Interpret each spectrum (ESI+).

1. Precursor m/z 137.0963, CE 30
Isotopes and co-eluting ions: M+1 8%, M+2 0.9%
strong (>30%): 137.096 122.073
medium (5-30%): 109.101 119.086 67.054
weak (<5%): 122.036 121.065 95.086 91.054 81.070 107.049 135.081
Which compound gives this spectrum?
The ion is C9H13O+. Estimated probability 1.00. It comes off at 2.2 min.
Peaks:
  m/z 137.096 C9H13O+ precursor
  m/z 122.073 C8H10O+•
  m/z 121.065 C8H9O+
  m/z 119.086 C9H11+
  m/z 109.101 C8H13+
  m/z 95.086 C7H11+
  m/z 91.054 C7H7+
  m/z 81.070 C6H9+
  m/z 67.054 C5H7+

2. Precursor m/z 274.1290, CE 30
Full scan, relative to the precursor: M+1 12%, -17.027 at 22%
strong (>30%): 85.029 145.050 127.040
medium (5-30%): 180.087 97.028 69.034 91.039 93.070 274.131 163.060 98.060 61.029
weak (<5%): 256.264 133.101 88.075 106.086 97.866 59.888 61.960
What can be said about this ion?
The ion is C12H20NO6+. Likely class: Phenol ethers. Estimated probability 1.00. It comes off at 2.3 min.
Peaks:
  m/z 274.131 C12H20NO6+ precursor
  m/z 180.087 C6H14NO5+
  m/z 163.060 C6H11O5+
  m/z 145.050 C6H9O4+
  m/z 133.101 C10H13+
  m/z 127.040 C6H7O3+
  m/z 97.028 C5H5O2+
  m/z 93.070 C7H9+
  m/z 91.039 C3H7O3+
  m/z 85.029 C4H5O2+
  m/z 69.034 C4H5O+
  m/z 61.029 C2H5O2+

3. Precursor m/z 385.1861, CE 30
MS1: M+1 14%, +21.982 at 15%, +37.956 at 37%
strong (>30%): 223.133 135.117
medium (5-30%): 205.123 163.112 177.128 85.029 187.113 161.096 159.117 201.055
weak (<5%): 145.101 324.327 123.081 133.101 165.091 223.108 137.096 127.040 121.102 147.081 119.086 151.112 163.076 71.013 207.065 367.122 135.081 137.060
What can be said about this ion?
C19H29O8+; most likely C19H28O8 as [M+H]+. No structure assigned. Estimated probability 0.95. It comes off at 2.3 min.
Peaks:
  m/z 223.133 C13H19O3+
  m/z 205.123 C13H17O2+
  m/z 201.055 C12H9O3+
  m/z 187.113 C13H15O+
  m/z 177.128 C12H17O+
  m/z 163.112 C11H15O+
  m/z 161.096 C11H13O+
  m/z 159.117 C12H15+
  m/z 145.101 C11H13+
  m/z 135.117 C10H15+
  m/z 85.029 C4H5O2+

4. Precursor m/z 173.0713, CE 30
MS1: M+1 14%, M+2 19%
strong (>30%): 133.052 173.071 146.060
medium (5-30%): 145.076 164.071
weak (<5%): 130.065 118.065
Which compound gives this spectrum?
The ion is C10H9N2O+. Likely class: Indoles and derivatives. Estimated probability 1.00. It comes off at 2.3 min.
Peaks:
  m/z 173.071 C10H9N2O+ precursor
  m/z 146.060 C9H8NO+
  m/z 145.076 C9H9N2+
  m/z 133.052 C8H7NO+•

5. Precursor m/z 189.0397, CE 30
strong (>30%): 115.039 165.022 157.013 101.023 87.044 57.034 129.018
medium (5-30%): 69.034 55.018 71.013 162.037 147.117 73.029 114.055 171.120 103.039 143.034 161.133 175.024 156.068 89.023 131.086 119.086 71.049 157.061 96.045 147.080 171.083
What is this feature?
The ion is C7H9O6+. Estimated probability 0.99. It comes off at 2.3 min.
Peaks:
  m/z 175.024 C6H7O6+
  m/z 157.013 C6H5O5+
  m/z 143.034 C6H7O4+
  m/z 129.018 C5H5O4+
  m/z 115.039 C5H7O3+
  m/z 103.039 C4H7O3+
  m/z 101.023 C4H5O3+
  m/z 89.023 C3H5O3+
  m/z 87.044 C4H7O2+
  m/z 73.029 C3H5O2+
  m/z 71.049 C4H7O+
  m/z 71.013 C3H3O2+
  m/z 69.034 C4H5O+
  m/z 57.034 C3H5O+
  m/z 55.018 C3H3O+

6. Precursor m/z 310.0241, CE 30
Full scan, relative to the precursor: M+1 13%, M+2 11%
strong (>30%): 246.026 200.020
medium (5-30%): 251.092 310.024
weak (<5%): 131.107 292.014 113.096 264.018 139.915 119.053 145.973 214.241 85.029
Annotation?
C10H16NO4S3+; most likely C10H15NO4S3 as [M+H]+. No structure assigned. Estimated probability 0.91. It comes off at 2.4 min.
Peaks:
  m/z 310.024 C10H16NO4S3+ precursor
  m/z 292.014 C10H14NO3S3+
  m/z 246.026 C9H12NO3S2+
  m/z 200.020 C8H10NOS2+
  m/z 131.107 C7H15O2+

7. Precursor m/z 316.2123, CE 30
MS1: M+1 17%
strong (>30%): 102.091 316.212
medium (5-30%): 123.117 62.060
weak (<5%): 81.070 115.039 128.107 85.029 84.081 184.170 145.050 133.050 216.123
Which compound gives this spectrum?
C16H30NO5+; most likely C16H29NO5 as [M+H]+. No structure assigned. Likely class: Fatty Acyls. Estimated probability 0.90. It comes off at 2.4 min.
Peaks:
  m/z 316.212 C16H30NO5+ precursor
  m/z 123.117 C9H15+
  m/z 102.091 C5H12NO+
  m/z 81.070 C6H9+
  m/z 62.060 C2H8NO+
Chance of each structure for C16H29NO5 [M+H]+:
  0.11 COC(=O)CCC(=O)OCCN1C(C)(C)CC(O)CC1(C)C
  0.03 CC1(C)CC(OC(=O)CCCC(=O)O)CC(C)(C)N1CCO (in silico)
  0.03 COC(=O)CCC(=O)OC1CC(C)(C)N(CCO)C(C)(C)C1 (in silico)
  0.83 not listed

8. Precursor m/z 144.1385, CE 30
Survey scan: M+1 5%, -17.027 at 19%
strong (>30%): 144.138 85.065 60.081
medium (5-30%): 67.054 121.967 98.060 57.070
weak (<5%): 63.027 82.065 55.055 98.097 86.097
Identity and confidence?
The ion is C8H18NO+. Estimated probability 1.00. It comes off at 2.5 min.
Peaks:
  m/z 144.138 C8H18NO+ precursor
  m/z 85.065 C5H9O+
  m/z 67.054 C5H7+
  m/z 60.081 C3H10N+
  m/z 57.070 C4H9+
Chance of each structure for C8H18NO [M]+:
  0.10 trimethyl(5-oxopentyl)azanium, C[N+](C)(C)CCCCC=O
  0.06 N,N,N-trimethyl-N-(4-oxopentyl)ammonium, CC(=O)CCC[N+](C)(C)C
  0.03 CC(CC=O)C[N+](C)(C)C (in silico)
  0.81 not listed

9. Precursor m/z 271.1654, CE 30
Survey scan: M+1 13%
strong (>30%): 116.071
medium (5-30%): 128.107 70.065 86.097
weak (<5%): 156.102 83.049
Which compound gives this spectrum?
C13H23N2O4+; most likely C13H22N2O4 as [M+H]+. No structure assigned. Likely class: Carboxylic acids and derivatives. Estimated probability 1.00. It comes off at 2.5 min.
Peaks:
  m/z 156.102 C8H14NO2+
  m/z 128.107 C7H14NO+
  m/z 116.071 C5H10NO2+
  m/z 86.097 C5H12N+
  m/z 70.065 C4H8N+
Chance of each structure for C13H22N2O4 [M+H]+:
  0.10 CC(=O)NC(CC(C)C)C(=O)N1CCCC1C(=O)O
  0.07 CCC(C)C(NC(C)=O)C(=O)N1CCCC1C(=O)O (in silico)
  0.83 not listed

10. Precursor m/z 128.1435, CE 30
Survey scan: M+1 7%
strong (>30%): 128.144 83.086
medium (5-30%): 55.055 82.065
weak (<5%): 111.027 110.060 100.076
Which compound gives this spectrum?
The ion is C8H18N+. Likely class: Organonitrogen compounds. Estimated probability 1.00. It comes off at 2.5 min.
Peaks:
  m/z 128.144 C8H18N+ precursor
  m/z 83.086 C6H11+
  m/z 55.055 C4H7+

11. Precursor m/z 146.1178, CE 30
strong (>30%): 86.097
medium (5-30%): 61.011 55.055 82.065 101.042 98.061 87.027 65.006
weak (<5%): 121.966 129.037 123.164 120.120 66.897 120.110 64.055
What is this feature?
The ion is C7H16NO2+. Likely class: Carboxylic acids and derivatives. Estimated probability 1.00. It comes off at 2.6 min.
Peaks:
  m/z 98.061 C5H8NO+
  m/z 86.097 C5H12N+
  m/z 82.065 C5H8N+
  m/z 55.055 C4H7+

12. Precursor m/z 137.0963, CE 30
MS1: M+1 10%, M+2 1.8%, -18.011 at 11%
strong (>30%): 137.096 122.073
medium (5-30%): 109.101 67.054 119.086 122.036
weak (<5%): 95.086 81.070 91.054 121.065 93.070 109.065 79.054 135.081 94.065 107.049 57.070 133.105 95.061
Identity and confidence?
The ion is C9H13O+. Estimated probability 1.00. It comes off at 2.6 min.
Peaks:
  m/z 137.096 C9H13O+ precursor
  m/z 122.073 C8H10O+•
  m/z 121.065 C8H9O+
  m/z 119.086 C9H11+
  m/z 109.101 C8H13+
  m/z 95.086 C7H11+
  m/z 91.054 C7H7+
  m/z 81.070 C6H9+
  m/z 67.054 C5H7+

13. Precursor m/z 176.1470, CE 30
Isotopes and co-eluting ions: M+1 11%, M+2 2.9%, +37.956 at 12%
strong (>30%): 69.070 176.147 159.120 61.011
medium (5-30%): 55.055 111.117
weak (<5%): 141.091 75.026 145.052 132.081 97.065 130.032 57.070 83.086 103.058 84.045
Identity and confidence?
The ion is C9H22NS+. Estimated probability 1.00. It comes off at 2.7 min.
Peaks:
  m/z 176.147 C9H22NS+ precursor
  m/z 159.120 C9H19S+
  m/z 111.117 C8H15+
  m/z 69.070 C5H9+
  m/z 61.011 C2H5S+
  m/z 55.055 C4H7+

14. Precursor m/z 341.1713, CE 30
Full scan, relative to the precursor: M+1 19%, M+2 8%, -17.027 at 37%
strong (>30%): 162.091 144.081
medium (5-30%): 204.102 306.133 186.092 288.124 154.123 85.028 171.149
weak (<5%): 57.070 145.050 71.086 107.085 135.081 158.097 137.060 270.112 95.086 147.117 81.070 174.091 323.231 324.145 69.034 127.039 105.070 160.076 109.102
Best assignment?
C16H25N2O6+; most likely C16H21NO6 as [M+NH4]+. No structure assigned. Likely class: Nucleoside and nucleotide analogues. Estimated probability 0.99. It comes off at 2.7 min.
Peaks:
  m/z 288.124 C16H18NO4+
  m/z 204.102 C12H14NO2+
  m/z 186.092 C12H12NO+
  m/z 171.149 C9H19N2O+
  m/z 162.091 C10H12NO+
  m/z 154.123 C9H16NO+
  m/z 144.081 C10H10N+
  m/z 85.028 C4H5O2+
Chance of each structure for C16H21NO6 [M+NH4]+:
  0.15 OCCc1cn(C2OC(CO)C(O)C(O)C2O)c2ccccc12 (in silico)
  0.11 OCC1OC(OCCc2c[nH]c3ccccc23)C(O)C(O)C1O
  0.74 not listed

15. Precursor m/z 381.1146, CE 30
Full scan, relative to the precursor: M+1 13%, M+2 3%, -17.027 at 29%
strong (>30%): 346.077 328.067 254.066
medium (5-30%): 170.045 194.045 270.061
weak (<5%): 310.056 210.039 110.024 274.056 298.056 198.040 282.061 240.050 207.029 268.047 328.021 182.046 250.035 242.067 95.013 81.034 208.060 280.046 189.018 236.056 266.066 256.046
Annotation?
C13H21N2O11+; most likely C13H17NO11 as [M+NH4]+. No structure assigned. Estimated probability 0.81. It comes off at 2.7 min.
Peaks:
  m/z 346.077 C13H16NO10+
  m/z 328.067 C13H14NO9+
  m/z 310.056 C13H12NO8+
  m/z 270.061 C11H12NO7+
  m/z 254.066 C11H12NO6+
  m/z 194.045 C9H8NO4+
  m/z 170.045 C7H8NO4+
  m/z 110.024 C5H4NO2+

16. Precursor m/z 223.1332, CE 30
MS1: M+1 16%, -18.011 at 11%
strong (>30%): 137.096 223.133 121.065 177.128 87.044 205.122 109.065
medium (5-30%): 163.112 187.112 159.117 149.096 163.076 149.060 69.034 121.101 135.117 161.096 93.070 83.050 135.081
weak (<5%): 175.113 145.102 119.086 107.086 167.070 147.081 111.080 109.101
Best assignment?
Level 3: related to the [M+H-H2O]+ ion of 2-(6-hydroxy-6-methyloctyl)-2H-furan-5-one, CCC(C)(O)CCCCCC1C=CC(=O)O1, with +O -H2 (+13.9793 Da). 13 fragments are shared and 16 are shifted. That gives C13H19O3+. The link is tentative. It comes off at 2.8 min.
Peaks:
  m/z 223.133 C13H19O3+ precursor
  m/z 205.122 C13H17O2+
  m/z 187.112 C13H15O+
  m/z 177.128 C12H17O+
  m/z 167.070 C9H11O3+
  m/z 163.112 C11H15O+
  m/z 163.076 C10H11O2+
  m/z 161.096 C11H13O+
  m/z 149.096 C10H13O+
  m/z 149.060 C9H9O2+
  m/z 147.081 C10H11O+
  m/z 145.102 C11H13+
  m/z 137.096 C9H13O+
  m/z 135.117 C10H15+
  m/z 135.081 C9H11O+
  m/z 121.101 C9H13+
  m/z 121.065 C8H9O+
  m/z 119.086 C9H11+
  m/z 111.080 C7H11O+
  m/z 109.101 C8H13+
  m/z 109.065 C7H9O+
  m/z 107.086 C8H11+
  m/z 93.070 C7H9+
  m/z 83.050 C5H7O+
  m/z 69.034 C4H5O+

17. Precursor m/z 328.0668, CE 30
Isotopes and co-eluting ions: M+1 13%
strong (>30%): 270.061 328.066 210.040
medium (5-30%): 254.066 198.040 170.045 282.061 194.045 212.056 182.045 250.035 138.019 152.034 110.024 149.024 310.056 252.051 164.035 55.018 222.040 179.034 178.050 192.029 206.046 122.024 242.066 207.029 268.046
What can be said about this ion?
The ion is C13H14NO9+. Estimated probability 0.98. It comes off at 2.8 min.
Peaks:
  m/z 328.066 C13H14NO9+ precursor
  m/z 310.056 C13H12NO8+
  m/z 282.061 C12H12NO7+
  m/z 270.061 C11H12NO7+
  m/z 268.046 C11H10NO7+
  m/z 254.066 C11H12NO6+
  m/z 252.051 C11H10NO6+
  m/z 250.035 C11H8NO6+
  m/z 242.066 C10H12NO6+
  m/z 222.040 C10H8NO5+
  m/z 212.056 C9H10NO5+
  m/z 210.040 C9H8NO5+
  m/z 207.029 C10H7O5+
  m/z 206.046 C10H8NO4+
  m/z 198.040 C8H8NO5+
  m/z 194.045 C9H8NO4+
  m/z 192.029 C9H6NO4+
  m/z 182.045 C8H8NO4+
  m/z 179.034 C9H7O4+
  m/z 178.050 C9H8NO3+
  m/z 170.045 C7H8NO4+
  m/z 164.035 C8H6NO3+
  m/z 152.034 C7H6NO3+
  m/z 149.024 C8H5O3+
  m/z 138.019 C6H4NO3+
  m/z 122.024 C6H4NO2+
  m/z 110.024 C5H4NO2+
  m/z 55.018 C3H3O+

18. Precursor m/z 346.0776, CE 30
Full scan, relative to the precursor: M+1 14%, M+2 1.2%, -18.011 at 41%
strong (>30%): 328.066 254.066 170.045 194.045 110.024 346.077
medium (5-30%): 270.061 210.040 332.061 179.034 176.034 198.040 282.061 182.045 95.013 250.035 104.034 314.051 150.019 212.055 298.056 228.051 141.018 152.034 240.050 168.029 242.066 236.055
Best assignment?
The ion is C13H16NO10+. Estimated probability 0.93. It comes off at 2.8 min.
Peaks:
  m/z 346.077 C13H16NO10+ precursor
  m/z 332.061 C12H14NO10+
  m/z 328.066 C13H14NO9+
  m/z 314.051 C12H12NO9+
  m/z 298.056 C12H12NO8+
  m/z 282.061 C12H12NO7+
  m/z 270.061 C11H12NO7+
  m/z 254.066 C11H12NO6+
  m/z 250.035 C11H8NO6+
  m/z 242.066 C10H12NO6+
  m/z 240.050 C10H10NO6+
  m/z 236.055 C11H10NO5+
  m/z 228.051 C9H10NO6+
  m/z 212.055 C9H10NO5+
  m/z 210.040 C9H8NO5+
  m/z 198.040 C8H8NO5+
  m/z 194.045 C9H8NO4+
  m/z 182.045 C8H8NO4+
  m/z 179.034 C9H7O4+
  m/z 176.034 C9H6NO3+
  m/z 170.045 C7H8NO4+
  m/z 168.029 C7H6NO4+
  m/z 152.034 C7H6NO3+
  m/z 150.019 C7H4NO3+
  m/z 141.018 C6H5O4+
  m/z 110.024 C5H4NO2+
  m/z 104.034 C3H6NO3+
  m/z 95.013 C5H3O2+

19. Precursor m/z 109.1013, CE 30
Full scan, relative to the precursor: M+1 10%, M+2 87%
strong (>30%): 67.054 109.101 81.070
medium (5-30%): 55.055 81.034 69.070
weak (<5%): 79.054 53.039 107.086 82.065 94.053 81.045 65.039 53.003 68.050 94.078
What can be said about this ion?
The ion is C8H13+. Estimated probability 1.00. It comes off at 2.8 min.
Peaks:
  m/z 109.101 C8H13+ precursor
  m/z 81.070 C6H9+
  m/z 79.054 C6H7+
  m/z 69.070 C5H9+
  m/z 67.054 C5H7+
  m/z 55.055 C4H7+
  m/z 53.039 C4H5+

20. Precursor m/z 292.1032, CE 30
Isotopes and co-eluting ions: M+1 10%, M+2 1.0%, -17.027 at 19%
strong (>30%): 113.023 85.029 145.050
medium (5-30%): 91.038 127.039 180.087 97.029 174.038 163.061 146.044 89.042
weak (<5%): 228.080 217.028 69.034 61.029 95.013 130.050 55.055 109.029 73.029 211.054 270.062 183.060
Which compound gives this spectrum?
The ion is C11H18NO8+. Likely class: Organooxygen compounds. Estimated probability 1.00. It comes off at 2.8 min.
Peaks:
  m/z 180.087 C6H14NO5+
  m/z 163.061 C6H11O5+
  m/z 145.050 C6H9O4+
  m/z 127.039 C6H7O3+
  m/z 113.023 C5H5O3+
  m/z 97.029 C5H5O2+
  m/z 91.038 C3H7O3+
  m/z 85.029 C4H5O2+

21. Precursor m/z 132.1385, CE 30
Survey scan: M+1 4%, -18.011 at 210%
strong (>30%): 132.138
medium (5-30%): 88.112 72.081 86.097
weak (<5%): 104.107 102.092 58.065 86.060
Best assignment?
The ion is C7H18NO+. Likely class: Organonitrogen compounds. Estimated probability 1.00. It comes off at 2.8 min.
Peaks:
  m/z 132.138 C7H18NO+ precursor
  m/z 104.107 C5H14NO+
  m/z 102.092 C5H12NO+
  m/z 88.112 C5H14N+
  m/z 86.097 C5H12N+
  m/z 72.081 C4H10N+
  m/z 58.065 C3H8N+

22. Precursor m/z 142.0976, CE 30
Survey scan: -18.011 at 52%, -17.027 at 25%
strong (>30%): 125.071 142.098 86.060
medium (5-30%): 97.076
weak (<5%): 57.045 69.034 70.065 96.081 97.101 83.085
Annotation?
The ion is C6H12N3O+. Estimated probability 1.00. It comes off at 2.9 min.
Peaks:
  m/z 142.098 C6H12N3O+ precursor
  m/z 125.071 C6H9N2O+
  m/z 97.076 C5H9N2+
  m/z 86.060 C4H8NO+
  m/z 57.045 C2H5N2+

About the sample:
Source: Arabidopsis thaliana
Acquired on: Thermo Q Exactive HF hybrid Orbitrap
Material: plant tissue
Method: HILIC amide, positive mode
Dataset: Arabidopsis Nit1 knockout metabolomics
